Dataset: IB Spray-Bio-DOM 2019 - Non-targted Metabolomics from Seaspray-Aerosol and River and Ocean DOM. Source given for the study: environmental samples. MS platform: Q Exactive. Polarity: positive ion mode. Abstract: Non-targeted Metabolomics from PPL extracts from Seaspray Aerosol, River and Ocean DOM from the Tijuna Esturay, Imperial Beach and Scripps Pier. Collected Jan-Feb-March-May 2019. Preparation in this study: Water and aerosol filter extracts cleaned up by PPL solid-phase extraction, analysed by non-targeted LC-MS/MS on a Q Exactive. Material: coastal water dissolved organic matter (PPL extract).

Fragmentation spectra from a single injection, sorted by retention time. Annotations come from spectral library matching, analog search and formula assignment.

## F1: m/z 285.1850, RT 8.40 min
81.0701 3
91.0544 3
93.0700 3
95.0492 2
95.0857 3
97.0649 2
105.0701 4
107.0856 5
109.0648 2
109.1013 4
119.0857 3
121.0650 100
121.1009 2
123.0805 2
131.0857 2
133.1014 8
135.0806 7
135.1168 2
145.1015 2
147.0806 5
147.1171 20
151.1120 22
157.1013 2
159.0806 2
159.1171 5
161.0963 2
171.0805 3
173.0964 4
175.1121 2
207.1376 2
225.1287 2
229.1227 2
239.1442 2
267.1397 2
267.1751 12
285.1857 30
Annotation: C19H24O2, seen as [M+H]+. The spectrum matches Androsta-1,4-Dien-3,17-Dione, CC12C=CC(=O)C=C1CCC1C2CCC2(C)C(=O)CCC12 (MSI level 2).
Annotated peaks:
  m/z 285.1857 precursor
  m/z 267.1751 C19H23O+ (H2O lost)
  m/z 173.0964 C12H13O+ (C7H12O lost)
  m/z 171.0805 C12H11O+ (C7H14O lost)
  m/z 159.1171 C12H15+ (C7H10O2 lost)
  m/z 151.1120 C10H15O+ (C9H10O lost)
  m/z 147.1171 C11H15+ (C8H10O2 lost)
  m/z 147.0806 C10H11O+ (C9H14O lost)
  m/z 145.1015 C11H13+ (C8H12O2 lost)
  m/z 135.0806 C9H11O+ (C10H14O lost)
  m/z 133.1014 C10H13+ (C9H12O2 lost)
  m/z 121.0650 C8H9O+ (C11H16O lost)
  m/z 109.1013 C8H13+ (C11H12O2 lost)
  m/z 107.0856 C8H11+ (C11H14O2 lost)
  m/z 105.0701 C8H9+ (C11H16O2 lost)
  m/z 95.0857 C7H11+ (C12H14O2 lost)
  m/z 93.0700 C7H9+ (C12H16O2 lost)
  m/z 91.0544 C7H7+ (C12H18O2 lost)
  m/z 81.0701 C6H9+

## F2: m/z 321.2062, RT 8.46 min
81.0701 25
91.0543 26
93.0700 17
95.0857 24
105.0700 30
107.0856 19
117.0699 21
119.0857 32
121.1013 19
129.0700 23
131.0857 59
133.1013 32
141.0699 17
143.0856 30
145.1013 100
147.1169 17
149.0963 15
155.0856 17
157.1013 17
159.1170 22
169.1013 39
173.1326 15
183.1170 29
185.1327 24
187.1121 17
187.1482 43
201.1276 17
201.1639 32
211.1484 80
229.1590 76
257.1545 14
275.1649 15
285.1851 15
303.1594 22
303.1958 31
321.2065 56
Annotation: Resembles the [M+H]+ spectrum of Verrucarol (CC1=CC2OC3CC(O)C(C)(C2(CO)CC1)C31CO1, m/z 267.1591); the precursor differs by +C4H6. Formula C19H28O4, [M+H]+. Treat the relationship as a lead only.
Annotated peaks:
  m/z 321.2065 precursor
  m/z 303.1958 C19H27O3+ (H2O lost)
  m/z 285.1851 C19H25O2+ (2 H2O lost)
  m/z 229.1590 C16H21O+ (C3H8O3 lost)
  m/z 211.1484 C16H19+ (C3H10O4 lost)
  m/z 201.1639 C15H21+ (C4H8O4 lost)
  m/z 201.1276 C14H17O+ (C5H12O3 lost)
  m/z 187.1482 C14H19+ (C5H10O4 lost)
  m/z 187.1121 C13H15O+ (C6H14O3 lost)
  m/z 185.1327 C14H17+ (C5H12O4 lost)
  m/z 173.1326 C13H17+ (C6H12O4 lost)
  m/z 169.1013 C13H13+ (C6H16O4 lost)
  m/z 159.1170 C12H15+ (C7H14O4 lost)
  m/z 157.1013 C12H13+ (C7H16O4 lost)
  m/z 155.0856 C12H11+ (C7H18O4 lost)
  m/z 149.0963 C10H13O+ (C9H16O3 lost)
  m/z 147.1169 C11H15+ (C8H14O4 lost)
  m/z 145.1013 C11H13+ (C8H16O4 lost)
  m/z 143.0856 C11H11+ (C8H18O4 lost)
  m/z 133.1013 C10H13+ (C9H16O4 lost)
  m/z 131.0857 C10H11+ (C9H18O4 lost)
  m/z 129.0700 C10H9+ (C9H20O4 lost)
  m/z 121.1013 C9H13+
  m/z 119.0857 C9H11+
  m/z 107.0856 C8H11+
  m/z 105.0700 C8H9+
  m/z 95.0857 C7H11+
  m/z 93.0700 C7H9+
  m/z 91.0543 C7H7+
  m/z 81.0701 C6H9+

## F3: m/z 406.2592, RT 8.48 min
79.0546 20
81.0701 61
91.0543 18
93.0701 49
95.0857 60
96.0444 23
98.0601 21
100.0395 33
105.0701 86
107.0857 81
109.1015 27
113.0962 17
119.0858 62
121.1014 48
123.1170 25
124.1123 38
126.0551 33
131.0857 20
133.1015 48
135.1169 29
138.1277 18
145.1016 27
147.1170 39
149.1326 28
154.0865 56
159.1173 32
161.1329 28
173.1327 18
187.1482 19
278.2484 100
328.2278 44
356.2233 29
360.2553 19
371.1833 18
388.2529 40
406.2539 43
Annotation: C23H36NO5+; most likely C23H35NO5 as [M+H]+. No structure assigned. Confidence 0.84.
Annotated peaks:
  m/z 356.2233 C22H30NO3+ (CH6O2 lost)
  m/z 328.2278 C21H30NO2+ (C2H6O3 lost)
  m/z 278.2484 C18H32NO+ (C5H4O4 lost)
  m/z 187.1482 C14H19+
  m/z 173.1327 C13H17+
  m/z 161.1329 C12H17+
  m/z 159.1173 C12H15+
  m/z 154.0865 C8H12NO2+
  m/z 149.1326 C11H17+
  m/z 147.1170 C11H15+
  m/z 145.1016 C11H13+
  m/z 138.1277 C9H16N+
  m/z 135.1169 C10H15+
  m/z 133.1015 C10H13+
  m/z 131.0857 C10H11+
  m/z 126.0551 C6H8NO2+
  m/z 124.1123 C8H14N+
  m/z 123.1170 C9H15+
  m/z 121.1014 C9H13+
  m/z 119.0858 C9H11+
  m/z 113.0962 C7H13O+
  m/z 109.1015 C8H13+
  m/z 107.0857 C8H11+
  m/z 105.0701 C8H9+
  m/z 100.0395 C4H6NO2+
  m/z 98.0601 C5H8NO+
  m/z 96.0444 C5H6NO+
  m/z 95.0857 C7H11+
  m/z 93.0701 C7H9+
  m/z 91.0543 C7H7+
  m/z 81.0701 C6H9+
  m/z 79.0546 C6H7+

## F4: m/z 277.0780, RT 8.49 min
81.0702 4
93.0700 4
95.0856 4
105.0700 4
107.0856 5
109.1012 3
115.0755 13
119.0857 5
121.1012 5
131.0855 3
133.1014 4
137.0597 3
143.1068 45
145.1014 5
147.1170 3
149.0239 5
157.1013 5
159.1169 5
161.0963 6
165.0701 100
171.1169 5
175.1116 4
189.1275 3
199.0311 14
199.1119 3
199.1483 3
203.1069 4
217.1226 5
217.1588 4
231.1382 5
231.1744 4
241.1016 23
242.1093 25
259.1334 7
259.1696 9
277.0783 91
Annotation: Composition C19H14Cl+; not identified further. Confidence 0.99.
Annotated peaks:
  m/z 277.0783 precursor
  m/z 242.1093 C19H14+•
  m/z 241.1016 C19H13+ (HCl lost)
  m/z 199.0311 C13H8Cl+ (C6H6 lost)
  m/z 165.0701 C13H9+ (C6H5Cl lost)
  m/z 93.0700 C7H9+ (C12H5Cl lost)

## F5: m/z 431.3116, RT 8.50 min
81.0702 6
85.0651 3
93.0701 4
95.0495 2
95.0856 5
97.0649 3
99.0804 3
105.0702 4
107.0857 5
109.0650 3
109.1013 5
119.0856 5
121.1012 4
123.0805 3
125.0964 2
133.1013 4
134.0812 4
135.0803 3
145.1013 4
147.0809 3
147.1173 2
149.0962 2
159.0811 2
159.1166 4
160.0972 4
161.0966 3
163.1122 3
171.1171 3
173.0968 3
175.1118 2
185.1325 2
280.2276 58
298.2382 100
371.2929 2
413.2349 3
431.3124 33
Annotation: C22H43N2O6+; most likely C22H42N2O6 as [M+H]+. No structure assigned. Confidence 0.96.
Annotated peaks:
  m/z 431.3124 precursor
  m/z 298.2382 C17H32NO3+ (C5H11NO3 lost)
  m/z 280.2276 C17H30NO2+ (C5H13NO4 lost)
  m/z 160.0972 C7H14NO3+
  m/z 121.1012 C9H13+
  m/z 119.0856 C9H11+
  m/z 109.1013 C8H13+
  m/z 107.0857 C8H11+
  m/z 95.0856 C7H11+
  m/z 93.0701 C7H9+
  m/z 81.0702 C6H9+
Possible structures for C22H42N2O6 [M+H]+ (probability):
  O=C(O)CCCCCCCCCCCCCC(=O)NCCN(CCO)CCC(=O)O (in silico): 0.09
  CCCCCCCCCCC(CCC(=O)O)C(=O)NCCN(CCO)CCC(=O)O: 0.07
  something else: 0.84

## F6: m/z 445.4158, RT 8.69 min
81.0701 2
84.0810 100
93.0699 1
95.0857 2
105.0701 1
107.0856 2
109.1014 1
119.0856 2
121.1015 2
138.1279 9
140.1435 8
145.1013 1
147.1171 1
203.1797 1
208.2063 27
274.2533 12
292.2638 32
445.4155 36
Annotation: C29H53N2O+; most likely C29H52N2O as [M+H]+. No structure assigned. Confidence 0.76.
Annotated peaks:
  m/z 445.4155 precursor
  m/z 292.2638 C19H34NO+ (C10H19N lost)
  m/z 274.2533 C19H32N+ (C10H21NO lost)
  m/z 208.2063 C14H26N+
  m/z 140.1435 C9H18N+
  m/z 138.1279 C9H16N+
  m/z 84.0810 C5H10N+

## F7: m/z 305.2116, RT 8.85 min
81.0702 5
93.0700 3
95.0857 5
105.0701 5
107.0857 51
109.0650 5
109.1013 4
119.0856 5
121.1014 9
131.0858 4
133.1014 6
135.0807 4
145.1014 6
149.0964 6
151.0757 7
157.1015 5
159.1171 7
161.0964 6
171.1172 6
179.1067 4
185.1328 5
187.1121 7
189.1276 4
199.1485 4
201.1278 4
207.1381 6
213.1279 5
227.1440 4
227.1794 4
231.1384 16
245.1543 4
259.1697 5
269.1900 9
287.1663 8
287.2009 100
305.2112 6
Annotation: C19H29O3+; most likely C19H28O3 as [M+H]+. No structure assigned. Confidence 0.90.
Annotated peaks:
  m/z 305.2112 precursor
  m/z 287.2009 C19H27O2+ (H2O lost)
  m/z 269.1900 C19H25O+ (2 H2O lost)
  m/z 259.1697 C17H23O2+ (C2H6O lost)
  m/z 245.1543 C16H21O2+ (C3H8O lost)
  m/z 231.1384 C15H19O2+ (C4H10O lost)
  m/z 227.1440 C16H19O+ (C3H10O2 lost)
  m/z 207.1381 C13H19O2+ (C6H10O lost)
  m/z 189.1276 C13H17O+ (C6H12O2 lost)
  m/z 187.1121 C13H15O+ (C6H14O2 lost)
  m/z 185.1328 C14H17+ (C5H12O3 lost)
  m/z 179.1067 C11H15O2+ (C8H14O lost)
  m/z 171.1172 C13H15+ (C6H14O3 lost)
  m/z 161.0964 C11H13O+ (C8H16O2 lost)
  m/z 159.1171 C12H15+ (C7H14O3 lost)
  m/z 157.1015 C12H13+ (C7H16O3 lost)
  m/z 151.0757 C9H11O2+ (C10H18O lost)
  m/z 149.0964 C10H13O+ (C9H16O2 lost)
  m/z 145.1014 C11H13+ (C8H16O3 lost)
  m/z 135.0807 C9H11O+ (C10H18O2 lost)
  m/z 133.1014 C10H13+ (C9H16O3 lost)
  m/z 131.0858 C10H11+ (C9H18O3 lost)
  m/z 121.1014 C9H13+ (C10H16O3 lost)
  m/z 119.0856 C9H11+ (C10H18O3 lost)
  m/z 109.0650 C7H9O+ (C12H20O2 lost)
  m/z 107.0857 C8H11+ (C11H18O3 lost)
  m/z 105.0701 C8H9+
  m/z 95.0857 C7H11+
  m/z 81.0702 C6H9+

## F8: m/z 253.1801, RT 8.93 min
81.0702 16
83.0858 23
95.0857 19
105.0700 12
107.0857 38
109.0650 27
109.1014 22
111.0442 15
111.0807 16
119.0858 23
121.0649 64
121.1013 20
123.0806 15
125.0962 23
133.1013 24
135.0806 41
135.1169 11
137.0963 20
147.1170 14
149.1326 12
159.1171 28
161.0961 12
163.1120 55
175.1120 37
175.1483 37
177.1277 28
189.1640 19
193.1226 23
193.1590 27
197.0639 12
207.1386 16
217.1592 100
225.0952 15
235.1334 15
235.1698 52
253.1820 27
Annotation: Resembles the [M+H-H2O]+ spectrum of 5-hydroxyculmorin (CC1(C)C(O)CCC2(C)C3C(O)CC2(C)C(O)C31, m/z 237.1849); the precursor differs by +O. Ion formula C15H25O3+. Treat the relationship as a lead only.
Annotated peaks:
  m/z 253.1820 precursor
  m/z 235.1698 C15H23O2+ (H2O lost)
  m/z 217.1592 C15H21O+ (2 H2O lost)
  m/z 193.1590 C13H21O+ (C2H4O2 lost)
  m/z 177.1277 C12H17O+ (C3H8O2 lost)
  m/z 175.1483 C13H19+ (C2H6O3 lost)
  m/z 175.1120 C12H15O+ (C3H10O2 lost)
  m/z 163.1120 C11H15O+ (C4H10O2 lost)
  m/z 159.1171 C12H15+ (C3H10O3 lost)
  m/z 149.1326 C11H17+ (C4H8O3 lost)
  m/z 147.1170 C11H15+ (C4H10O3 lost)
  m/z 137.0963 C9H13O+ (C6H12O2 lost)
  m/z 135.1169 C10H15+ (C5H10O3 lost)
  m/z 135.0806 C9H11O+ (C6H14O2 lost)
  m/z 133.1013 C10H13+ (C5H12O3 lost)
  m/z 125.0962 C8H13O+ (C7H12O2 lost)
  m/z 123.0806 C8H11O+ (C7H14O2 lost)
  m/z 121.1013 C9H13+ (C6H12O3 lost)
  m/z 121.0649 C8H9O+ (C7H16O2 lost)
  m/z 119.0858 C9H11+ (C6H14O3 lost)
  m/z 111.0807 C7H11O+ (C8H14O2 lost)
  m/z 111.0442 C6H7O2+ (C9H18O lost)
  m/z 109.1014 C8H13+ (C7H12O3 lost)
  m/z 109.0650 C7H9O+ (C8H16O2 lost)
  m/z 107.0857 C8H11+ (C7H14O3 lost)
  m/z 105.0700 C8H9+ (C7H16O3 lost)
  m/z 95.0857 C7H11+ (C8H14O3 lost)
  m/z 83.0858 C6H11+ (C9H14O3 lost)
  m/z 81.0702 C6H9+ (C9H16O3 lost)
